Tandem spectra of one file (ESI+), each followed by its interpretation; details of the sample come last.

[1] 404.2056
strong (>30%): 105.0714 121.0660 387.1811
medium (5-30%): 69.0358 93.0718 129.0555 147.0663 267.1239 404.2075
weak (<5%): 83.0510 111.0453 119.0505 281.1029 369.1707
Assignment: Likely formula C22H26O6 ([M+NH4]+, ion C22H30NO6+). Eluted at 31 s.
Peak assignments: 121.0660 C8H9O+; 129.0555 C6H9O3+; 147.0663 C6H11O4+; 267.1239 C14H19O5+; 281.1029 C14H17O6+; 369.1707 C22H25O5+ loss of H2O + NH3; 387.1811 C22H27O6+ loss of NH3; 404.2075 C22H30NO6+ (precursor)
Structure candidates for C22H26O6 [M+NH4]+, most likely first: Cc1ccc(C2OC3COC(c4ccc(C)cc4)OC3C(C(O)CO)O2)cc1: 0.47; Cc1cccc(C2OC3COC(c4cccc(C)c4)OC3C(C(O)CO)O2)c1: 0.06; Cc1ccccc1C1OC2COC(c3ccccc3C)OC2C(C(O)CO)O1: 0.05; Cc1ccc(C2OCC(C3OC(c4ccc(C)cc4)OC3C(O)CO)O2)cc1: 0.04; not listed: 0.38

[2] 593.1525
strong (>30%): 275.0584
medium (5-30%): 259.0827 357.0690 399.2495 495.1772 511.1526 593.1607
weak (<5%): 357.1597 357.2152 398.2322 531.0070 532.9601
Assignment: Not annotated. Eluted at 32 s.

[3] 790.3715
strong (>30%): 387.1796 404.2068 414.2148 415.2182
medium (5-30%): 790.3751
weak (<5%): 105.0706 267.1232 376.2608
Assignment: No confident match or formula. Eluted at 35 s.

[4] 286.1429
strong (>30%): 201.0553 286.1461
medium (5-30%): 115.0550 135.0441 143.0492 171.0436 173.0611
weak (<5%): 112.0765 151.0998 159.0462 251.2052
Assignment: Level 2: Piperine | C17H19NO3 | [M+H]+ | O=C(C=CC=Cc1ccc2c(c1)OCO2)N1CCCCC1. Eluted at 41 s.
Peak assignments: 115.0550 C9H7+; 135.0441 C8H7O2+; 143.0492 C10H7O+; 171.0436 C11H7O2+; 173.0611 C11H9O2+ (*C=CC=Cc1ccc2c(c1)OCO2); 201.0553 C12H9O3+ (*C(=O)C=CC=Cc1ccc2c(c1)OCO2); 286.1461 C17H20NO3+ (precursor)

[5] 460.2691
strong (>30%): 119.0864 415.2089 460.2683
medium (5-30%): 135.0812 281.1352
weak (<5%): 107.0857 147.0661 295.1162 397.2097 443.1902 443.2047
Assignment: No confident match or formula. Eluted at 41 s.

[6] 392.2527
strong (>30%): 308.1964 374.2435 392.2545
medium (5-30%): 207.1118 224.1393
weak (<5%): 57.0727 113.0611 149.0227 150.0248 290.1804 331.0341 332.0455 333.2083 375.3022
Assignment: The ion is C21H34N3O4+. Eluted at 49 s.
Peak assignments: 149.0227 C8H5O3+; 207.1118 C11H15N2O2+; 224.1393 C11H18N3O2+; 308.1964 C16H26N3O3+ loss of C5H8O; 374.2435 C21H32N3O3+ loss of H2O; 392.2545 C21H34N3O4+ (precursor)

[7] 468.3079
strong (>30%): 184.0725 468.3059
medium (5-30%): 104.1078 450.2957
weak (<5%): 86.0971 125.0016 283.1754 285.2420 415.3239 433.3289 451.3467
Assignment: lysophosphatidylcholine; LPC 14:0; C22H46NO7P; [M+H]+. Eluted at 62 s.
Peak assignments: 86.0971 C5H12N+; 104.1078 C5H14NO+; 184.0725 C5H15NO4P+; 285.2420 C17H33O3+; 450.2957 C22H45NO6P+ loss of H2O; 468.3059 C22H47NO7P+ (precursor)

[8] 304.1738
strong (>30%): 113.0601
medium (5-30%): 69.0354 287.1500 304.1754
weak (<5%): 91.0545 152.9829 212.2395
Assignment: The ion is C14H26NO6+. Eluted at 67 s.
Peak assignments: 113.0601 C6H9O2+; 287.1500 C14H23O6+ loss of NH3; 304.1754 C14H26NO6+ (precursor)

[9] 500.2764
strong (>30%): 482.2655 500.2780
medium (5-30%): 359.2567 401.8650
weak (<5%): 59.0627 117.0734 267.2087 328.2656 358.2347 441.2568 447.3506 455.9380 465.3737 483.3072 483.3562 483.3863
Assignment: Lipid: LPE 20:5 (C25H42NO7P, [M+H]+). Eluted at 71 s.
Peak assignments: 267.2087 C13H32O3P+; 359.2567 C23H35O3+; 482.2655 C25H41NO6P+ loss of H2O; 500.2780 C25H43NO7P+ (precursor)

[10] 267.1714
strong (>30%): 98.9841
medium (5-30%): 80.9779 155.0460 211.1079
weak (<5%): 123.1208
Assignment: Best structure, with high confidence: Tributyl phosphate, CCCCOP(=O)(OCCCC)OCCCC (C12H27O4P, [M+H]+). Class: Organic phosphoric acids and derivatives. Eluted at 72 s.
Peak assignments: 98.9841 H4O4P+; 155.0460 C4H12O4P+
Structure candidates for C12H27O4P [M+H]+, most likely first: Tributyl phosphate, CCCCOP(=O)(OCCCC)OCCCC: 0.92; not listed: 0.08

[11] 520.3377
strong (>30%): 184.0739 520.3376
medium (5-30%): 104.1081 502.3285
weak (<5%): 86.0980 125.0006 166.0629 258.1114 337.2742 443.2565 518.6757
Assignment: lysophosphatidylcholine; LPC 18:2; C26H50NO7P; [M+H]+. Eluted at 82 s.
Peak assignments: 104.1081 C5H14NO+; 125.0006 C2H6O4P+; 184.0739 C5H15NO4P+; 337.2742 C21H37O3+; 502.3285 C26H49NO6P+ loss of H2O; 520.3376 C26H51NO7P+ (precursor)

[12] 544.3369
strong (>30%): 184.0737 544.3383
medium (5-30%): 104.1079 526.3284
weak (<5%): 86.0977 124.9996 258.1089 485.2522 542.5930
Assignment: Fragments are those of a lysophosphatidylcholine. Mass fits LPC 20:4, C28H50NO7P, as [M+H]+. Eluted at 82 s.
Peak assignments: 86.0977 C5H12N+; 104.1079 C5H14NO+; 124.9996 C2H6O4P+; 184.0737 C5H15NO4P+; 526.3284 C28H49NO6P+ loss of H2O; 544.3383 C28H51NO7P+ (precursor)

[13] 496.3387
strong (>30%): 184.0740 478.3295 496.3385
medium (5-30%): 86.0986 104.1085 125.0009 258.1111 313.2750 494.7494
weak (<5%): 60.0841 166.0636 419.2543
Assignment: Lipid: LPC 16:0 (C24H50NO7P, [M+H]+). Eluted at 100 s.
Peak assignments: 125.0009 C2H6O4P+; 166.0636 C5H13NO3P+; 184.0740 C5H15NO4P+; 258.1111 C8H21NO6P+; 313.2750 C19H37O3+; 419.2543 C21H40O6P+ loss of C3H11NO; 478.3295 C24H49NO6P+ loss of H2O; 496.3385 C24H51NO7P+ (precursor)

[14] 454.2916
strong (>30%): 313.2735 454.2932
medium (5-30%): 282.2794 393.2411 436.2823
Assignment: lysophosphatidylethanolamine; LPE 16:0; C21H44NO7P; [M+H]+. Eluted at 106 s.
Peak assignments: 282.2794 C18H36NO+; 313.2735 C19H37O3+; 393.2411 C19H38O6P+ loss of C2H7NO; 436.2823 C21H43NO6P+ loss of H2O; 454.2932 C21H45NO7P+ (precursor)

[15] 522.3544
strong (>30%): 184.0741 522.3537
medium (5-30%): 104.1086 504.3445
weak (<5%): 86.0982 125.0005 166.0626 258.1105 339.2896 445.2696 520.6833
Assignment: Level 3: LPC 18:1 | C26H52NO7P | [M+H]+. Eluted at 115 s.
Peak assignments: 125.0005 C2H6O4P+; 184.0741 C5H15NO4P+; 339.2896 C21H39O3+; 504.3445 C26H51NO6P+ loss of H2O; 522.3537 C26H53NO7P+ (precursor)

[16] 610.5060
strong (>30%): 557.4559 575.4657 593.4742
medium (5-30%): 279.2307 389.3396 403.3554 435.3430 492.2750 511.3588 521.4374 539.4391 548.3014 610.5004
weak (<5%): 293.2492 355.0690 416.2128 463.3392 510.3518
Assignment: Likely formula C36H64O6 ([M+NH4]+, ion C36H68NO6+). Eluted at 121 s.
Peak assignments: 279.2307 C18H31O2+; 389.3396 C26H45O2+; 403.3554 C27H47O2+; 521.4374 C36H57O2+ loss of H11NO4; 557.4559 C36H61O4+ loss of 2 H2O + NH3; 575.4657 C36H63O5+ loss of H2O + NH3; 610.5004 C36H68NO6+ (precursor)

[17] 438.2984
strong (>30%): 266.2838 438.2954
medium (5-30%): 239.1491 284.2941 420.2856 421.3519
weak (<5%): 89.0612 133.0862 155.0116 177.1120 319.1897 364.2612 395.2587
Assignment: Tentative: LPE O-16:1 (C21H44NO6P, [M+H]+). Eluted at 126 s.
Peak assignments: 155.0116 C3H8O5P+; 266.2838 C18H36N+; 284.2941 C18H38NO+; 364.2612 C18H39NO4P+ loss of C3H6O2; 420.2856 C21H43NO5P+ loss of H2O; 438.2954 C21H45NO6P+ (precursor)

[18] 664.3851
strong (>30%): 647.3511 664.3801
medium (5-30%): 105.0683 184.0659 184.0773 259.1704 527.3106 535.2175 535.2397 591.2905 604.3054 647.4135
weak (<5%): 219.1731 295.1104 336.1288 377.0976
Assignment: Unassigned. Eluted at 136 s.

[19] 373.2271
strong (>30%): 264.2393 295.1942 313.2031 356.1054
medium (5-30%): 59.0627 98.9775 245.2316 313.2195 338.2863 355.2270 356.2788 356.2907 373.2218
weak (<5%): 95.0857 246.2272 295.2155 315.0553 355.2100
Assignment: Not annotated. Eluted at 140 s.

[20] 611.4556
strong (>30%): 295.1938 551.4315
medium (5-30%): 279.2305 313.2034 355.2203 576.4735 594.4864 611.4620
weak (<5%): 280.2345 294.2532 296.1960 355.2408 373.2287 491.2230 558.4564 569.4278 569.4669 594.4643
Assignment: Unknown. Eluted at 141 s.

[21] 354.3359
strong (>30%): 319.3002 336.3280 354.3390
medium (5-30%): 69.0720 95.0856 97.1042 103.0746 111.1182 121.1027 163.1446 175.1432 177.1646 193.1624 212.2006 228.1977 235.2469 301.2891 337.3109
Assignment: The ion is C22H44NO2+. Eluted at 163 s.
Peak assignments: 95.0856 C7H11+; 103.0746 C5H11O2+; 111.1182 C8H15+; 177.1646 C13H21+; 212.2006 C13H26NO+; 228.1977 C13H26NO2+; 301.2891 C22H37+ loss of 2 H2O + NH3; 319.3002 C22H39O+ loss of H2O + NH3; 336.3280 C22H42NO+ loss of H2O; 337.3109 C22H41O2+ loss of NH3; 354.3390 C22H44NO2+ (precursor)

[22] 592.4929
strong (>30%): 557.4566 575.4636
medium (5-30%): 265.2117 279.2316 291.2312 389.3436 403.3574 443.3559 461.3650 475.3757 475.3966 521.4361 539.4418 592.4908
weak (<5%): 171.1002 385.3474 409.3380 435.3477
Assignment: Likely formula C36H62O5 ([M+NH4]+, ion C36H66NO5+). Eluted at 165 s.
Peak assignments: 279.2316 C18H31O2+; 291.2312 C19H31O2+; 385.3474 C27H45O+; 389.3436 C26H45O2+; 403.3574 C27H47O2+; 435.3477 C27H47O4+; 461.3650 C29H49O4+; 475.3966 C34H51O+; 521.4361 C36H57O2+ loss of H9NO3; 557.4566 C36H61O4+ loss of H2O + NH3; 592.4908 C36H66NO5+ (precursor)

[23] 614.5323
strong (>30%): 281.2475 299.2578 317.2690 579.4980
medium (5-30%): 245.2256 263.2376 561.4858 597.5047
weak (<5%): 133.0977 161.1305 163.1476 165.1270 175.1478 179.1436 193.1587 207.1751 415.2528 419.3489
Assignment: Likely formula C36H68O6 ([M+NH4]+, ion C36H72NO6+). Eluted at 172 s.
Peak assignments: 245.2256 C18H29+; 263.2376 C18H31O+; 281.2475 C18H33O2+; 299.2578 C18H35O3+; 317.2690 C18H37O4+; 561.4858 C36H65O4+ loss of 2 H2O + NH3; 579.4980 C36H67O5+ loss of H2O + NH3

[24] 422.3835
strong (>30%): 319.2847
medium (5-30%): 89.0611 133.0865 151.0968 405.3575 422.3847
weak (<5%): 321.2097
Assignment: Likely formula C23H48O5 ([M+NH4]+, ion C23H52NO5+). Eluted at 175 s.
Peak assignments: 151.0968 C6H15O4+; 319.2847 C18H39O4+; 405.3575 C23H49O5+ loss of NH3; 422.3847 C23H52NO5+ (precursor)

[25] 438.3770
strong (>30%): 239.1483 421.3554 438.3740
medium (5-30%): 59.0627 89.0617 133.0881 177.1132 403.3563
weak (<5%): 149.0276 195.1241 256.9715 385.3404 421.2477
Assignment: Not annotated. Eluted at 176 s.

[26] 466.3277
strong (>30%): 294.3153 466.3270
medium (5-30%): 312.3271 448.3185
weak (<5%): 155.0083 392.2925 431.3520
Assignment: Likely formula C23H48NO6P ([M+H]+, ion C23H49NO6P+). Class: Glycerophospholipids. Eluted at 176 s.
Peak assignments: 294.3153 C20H40N+; 312.3271 C20H42NO+; 392.2925 C20H43NO4P+ loss of C3H6O2; 448.3185 C23H47NO5P+ loss of H2O; 466.3270 C23H49NO6P+ (precursor)

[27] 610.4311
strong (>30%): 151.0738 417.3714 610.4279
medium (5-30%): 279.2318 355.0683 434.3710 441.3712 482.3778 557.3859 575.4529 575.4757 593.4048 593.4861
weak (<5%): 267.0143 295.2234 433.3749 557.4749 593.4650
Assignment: Likely formula C34H56O8 ([M+NH4]+, ion C34H60NO8+). Eluted at 188 s.
Peak assignments: 279.2318 C18H31O2+; 417.3714 C28H49O2+; 441.3712 C30H49O2+; 482.3778 C32H50O3+•; 557.3859 C34H53O6+ loss of 2 H2O + NH3; 593.4048 C34H57O8+ loss of NH3; 610.4279 C34H60NO8+ (precursor)
Structure candidates for C34H56O8 [M+NH4]+, most likely first: Cc1c(OC2OC(C(=O)O)C(O)C(O)C2O)cc2c(c1C)OC(C)(CCCC(C)CCCC(C)CCCC(C)C)CC2 (in silico): 0.19; not listed: 0.81

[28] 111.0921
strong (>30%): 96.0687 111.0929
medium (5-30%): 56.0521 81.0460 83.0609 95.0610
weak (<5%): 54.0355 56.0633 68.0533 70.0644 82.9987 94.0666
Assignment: The ion is C6H11N2+. Eluted at 188 s.
Peak assignments: 70.0644 C4H8N+ loss of C2H3N; 81.0460 C4H5N2+ loss of C2H6; 83.0609 C4H7N2+ loss of C2H4; 95.0610 C5H7N2+ loss of CH4; 111.0929 C6H11N2+ (precursor)

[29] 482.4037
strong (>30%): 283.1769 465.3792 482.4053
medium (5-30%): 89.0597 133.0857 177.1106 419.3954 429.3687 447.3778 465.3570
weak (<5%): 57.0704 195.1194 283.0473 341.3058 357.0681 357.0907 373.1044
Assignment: Likely formula C25H52O7 ([M+NH4]+, ion C25H56NO7+). Class: Organooxygen compounds. Eluted at 190 s.
Peak assignments: 283.1769 C12H27O7+; 465.3792 C25H53O7+ loss of NH3; 482.4053 C25H56NO7+ (precursor)
Structure candidates for C25H52O7 [M+NH4]+, most likely first: CCCCCCCCCCCCCOCCOCCOCCOCCOCCOCCO: 0.20; CCCCCCCCCCCC(C)OCCOCCOCCOCCOCCOCCO (in silico): 0.10; not listed: 0.70

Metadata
Sample origin: Homo sapiens
Study design: Fasted plasma from bipolar disorder patients and healthy controls was profiled by lipidomics after a 7-day diet journaling period. The aim is to find differences in lipid concentrations between bipolar and control subjects while correcting for diet, age, gender and medication.
Clinical group: bipolar disorder (type I)
Method: positive mode QTOF
Material: fasted plasma
Data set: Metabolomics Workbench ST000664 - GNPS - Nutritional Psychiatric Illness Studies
